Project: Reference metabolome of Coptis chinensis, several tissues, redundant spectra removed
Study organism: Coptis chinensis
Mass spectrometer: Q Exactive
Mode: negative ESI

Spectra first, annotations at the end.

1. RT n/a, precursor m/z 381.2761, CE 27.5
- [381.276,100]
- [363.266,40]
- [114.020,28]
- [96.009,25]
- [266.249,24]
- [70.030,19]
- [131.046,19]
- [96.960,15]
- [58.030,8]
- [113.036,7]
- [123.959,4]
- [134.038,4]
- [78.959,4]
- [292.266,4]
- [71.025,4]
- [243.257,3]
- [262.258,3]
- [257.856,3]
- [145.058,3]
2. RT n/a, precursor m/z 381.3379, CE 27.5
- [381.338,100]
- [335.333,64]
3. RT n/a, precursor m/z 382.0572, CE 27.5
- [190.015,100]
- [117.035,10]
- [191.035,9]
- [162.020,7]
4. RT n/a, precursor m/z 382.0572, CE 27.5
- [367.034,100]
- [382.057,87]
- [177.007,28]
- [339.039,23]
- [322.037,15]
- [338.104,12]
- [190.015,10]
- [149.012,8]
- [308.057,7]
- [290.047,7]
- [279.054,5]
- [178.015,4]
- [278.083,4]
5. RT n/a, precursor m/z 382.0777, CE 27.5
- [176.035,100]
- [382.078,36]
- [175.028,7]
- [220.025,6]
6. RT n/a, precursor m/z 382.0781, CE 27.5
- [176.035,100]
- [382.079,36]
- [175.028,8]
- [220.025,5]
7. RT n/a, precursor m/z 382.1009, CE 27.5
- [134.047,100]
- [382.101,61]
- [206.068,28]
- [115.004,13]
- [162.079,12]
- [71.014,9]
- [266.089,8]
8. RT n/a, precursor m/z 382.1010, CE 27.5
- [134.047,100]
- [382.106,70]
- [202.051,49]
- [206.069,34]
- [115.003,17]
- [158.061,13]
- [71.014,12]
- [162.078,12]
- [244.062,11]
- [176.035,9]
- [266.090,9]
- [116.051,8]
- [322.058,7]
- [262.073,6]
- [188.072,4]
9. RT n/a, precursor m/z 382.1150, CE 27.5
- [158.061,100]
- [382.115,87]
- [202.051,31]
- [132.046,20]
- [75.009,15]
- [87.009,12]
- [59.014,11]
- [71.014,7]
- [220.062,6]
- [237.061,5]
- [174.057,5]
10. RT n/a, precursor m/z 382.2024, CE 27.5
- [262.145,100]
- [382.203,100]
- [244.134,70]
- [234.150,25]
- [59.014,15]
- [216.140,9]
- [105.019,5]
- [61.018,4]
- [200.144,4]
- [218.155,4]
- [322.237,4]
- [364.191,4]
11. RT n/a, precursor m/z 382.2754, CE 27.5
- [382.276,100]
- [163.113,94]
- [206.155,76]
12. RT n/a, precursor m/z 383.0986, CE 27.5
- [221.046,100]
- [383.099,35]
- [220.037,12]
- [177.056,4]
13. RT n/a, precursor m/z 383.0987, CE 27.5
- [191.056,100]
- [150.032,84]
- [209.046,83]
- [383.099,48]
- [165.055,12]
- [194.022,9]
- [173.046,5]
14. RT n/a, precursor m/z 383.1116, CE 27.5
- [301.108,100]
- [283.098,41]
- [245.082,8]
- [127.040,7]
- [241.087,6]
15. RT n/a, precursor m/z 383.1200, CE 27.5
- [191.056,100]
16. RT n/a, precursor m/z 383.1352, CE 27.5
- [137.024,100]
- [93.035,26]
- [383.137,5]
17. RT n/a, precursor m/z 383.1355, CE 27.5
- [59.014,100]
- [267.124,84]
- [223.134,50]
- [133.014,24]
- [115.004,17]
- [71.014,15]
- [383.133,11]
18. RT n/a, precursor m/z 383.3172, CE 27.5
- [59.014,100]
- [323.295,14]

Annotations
1 (381.2761): The ion is C21H37N2O4-. Class: Carboxylic acids and derivatives.
Assigned peaks: 381.276: precursor; 363.266: C21H35N2O3-; 292.266: C19H34NO-; 266.249: C17H32NO-; 131.046: C4H7N2O3-; 114.020: C4H4NO3-; 113.036: C4H5N2O2-; 96.009: C4H2NO2-; 71.025: C2H3N2O-; 70.030: C3H4NO-; 58.030: C2H4NO-
2 (381.3379): The ion is best explained as C24H45O3-.
Assigned peaks: 381.338: precursor; 335.333: C23H43O-
3 (382.0572): Likely formula C19H13NO8 ([M-H]-, ion C19H12NO8-).
Ranked candidates for C19H13NO8 [M-H]-: O=C(O)c1cc2c(cc1CCN1C(=O)c3ccc4c(c3C1=O)OCO4)OCO2 0.42; CC1(ON(O)Cc2ccc3c(c2)C(=O)OC3=O)C=CC2=C(C=C1)C(=O)OC2=O 0.03; something else 0.55
Assigned peaks: 191.035: C10H7O4-; 117.035: C8H5O-
4 (382.0572): Tentative composition C19H12NO8-.
Assigned peaks: 382.057: precursor; 339.039: C17H9NO7-•; 308.057: C17H10NO5-
5 (382.0777): Likely formula C16H17NO10 ([M-H]-, ion C16H16NO10-).
Assigned peaks: 382.078: precursor; 220.025: C10H6NO5-; 176.035: C9H6NO3-
6 (382.0781): Likely formula C16H17NO10 ([M-H]-, ion C16H16NO10-).
Assigned peaks: 382.079: precursor; 220.025: C10H6NO5-; 176.035: C9H6NO3-
7 (382.1009): [M-H]- of S-N6-succinyladenosine (C14H17N5O8); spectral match. O=C(O)CC(Nc1ncnc2c1ncn2C1OC(CO)C(O)C1O)C(=O)O. Compound class: Nucleosides, nucleotides, and analogues > Purine nucleosides.
Assigned peaks: 382.101: precursor; 206.068: C8H8N5O2-; 162.079: C7H8N5-; 134.047: C5H4N5- deprotonated adenine; 115.004: C4H3O4-; 71.014: C3H3O2-
8 (382.1010): C14H17N5O8, [M-H]-: S-N6-succinyladenosine or an isomer (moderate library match). n1cnc(NC(CC(=O)O)C(=O)O)c2ncn(C3OC(CO)C(O)C3O)c12. Compound class: Nucleosides, nucleotides, and analogues / Purine nucleosides.
Assigned peaks: 266.090: C10H12N5O4-; 206.069: C8H8N5O2-; 134.047: C5H4N5-; 115.003: C4H3O4-; 71.014: C3H3O2-
9 (382.1150): Likely formula C17H21NO9 ([M-H]-, ion C17H20NO9-).
Ranked candidates for C17H21NO9 [M-H]-: O=C(O)C(Cc1c[nH]c2ccc(O)cc12)OC1OC(CO)C(O)C(O)C1O (in silico) 0.09; O=C(O)C(CC1C(=O)Nc2ccccc21)OC1OC(CO)C(O)C(O)C1O (in silico) 0.03; something else 0.88
Assigned peaks: 382.115: precursor; 237.061: C8H13O8-; 220.062: C11H10NO4-; 202.051: C11H8NO3-; 174.057: C10H8NO2-; 158.061: C10H8NO-; 132.046: C8H6NO-; 87.009: C3H3O3-; 75.009: C2H3O3-; 71.014: C3H3O2-; 59.014: C2H3O2-
10 (382.2024): Likely formula C23H29NO4 ([M-H]-, ion C23H28NO4-).
Assigned peaks: 382.203: precursor; 364.191: C23H26NO3-; 262.145: C15H20NO3-; 244.134: C15H18NO2-; 234.150: C14H20NO2-; 218.155: C14H20NO-; 216.140: C14H18NO-; 200.144: C14H18N-; 105.019: C3H5O4-; 59.014: C2H3O2-
11 (382.2754): Likely formula C25H37NO2 ([M-H]-, ion C25H36NO2-). Class: Benzene and substituted derivatives.
Assigned peaks: 382.276: precursor; 206.155: C13H20NO-; 163.113: C11H15O-
12 (383.0986): Likely formula C17H20O10 ([M-H]-, ion C17H19O10-).
Ranked candidates for C17H20O10 [M-H]-: CCc1cc(=O)c2c(O)cc(O)c(OC3OC(CO)C(O)C(O)C3O)c2o1 0.08; CCOc1ccc2c(O)c(OC3OC(CO)C(O)C(O)C3O)c(=O)oc2c1 0.04; COc1cc(O)c2c(=O)cc(C)oc2c1OC1OC(CO)C(O)C(O)C1O 0.03; something else 0.85
Assigned peaks: 383.099: precursor; 221.046: C11H9O5-; 220.037: C11H8O5-•; 177.056: C10H9O3-
13 (383.0987): Likely formula C17H20O10 ([M-H]-, ion C17H19O10-). Class: Organooxygen compounds.
Assigned peaks: 383.099: precursor; 209.046: C10H9O5-; 191.056: C7H11O6-; 173.046: C7H9O5-; 165.055: C9H9O3-; 150.032: C8H6O3-•
14 (383.1116): Not annotated.
15 (383.1200): The ion is C14H23O12-. Class: Organooxygen compounds.
Assigned peaks: 191.056: C7H11O6-
16 (383.1352): Likely formula C18H24O9 ([M-H]-, ion C18H23O9-).
Ranked candidates for C18H24O9 [M-H]-: CC(=CCOC(=O)c1ccccc1O)COC1OC(CO)C(O)C(O)C1O 0.09; CC(=CCOC1OC(CO)C(O)C(O)C1O)COC(=O)c1ccc(O)cc1 0.06; something else 0.85
Assigned peaks: 383.137: precursor; 137.024: C7H5O3-; 93.035: C6H5O-
17 (383.1355): Likely formula C18H24O9 ([M-H]-, ion C18H23O9-).
Assigned peaks: 383.133: precursor; 267.124: C14H19O5-; 223.134: C13H19O3-; 133.014: C4H5O5-; 115.004: C4H3O4-; 71.014: C3H3O2-; 59.014: C2H3O2-
18 (383.3172): The ion is C23H43O4-.
Assigned peaks: 323.295: C21H39O2-; 59.014: C2H3O2-
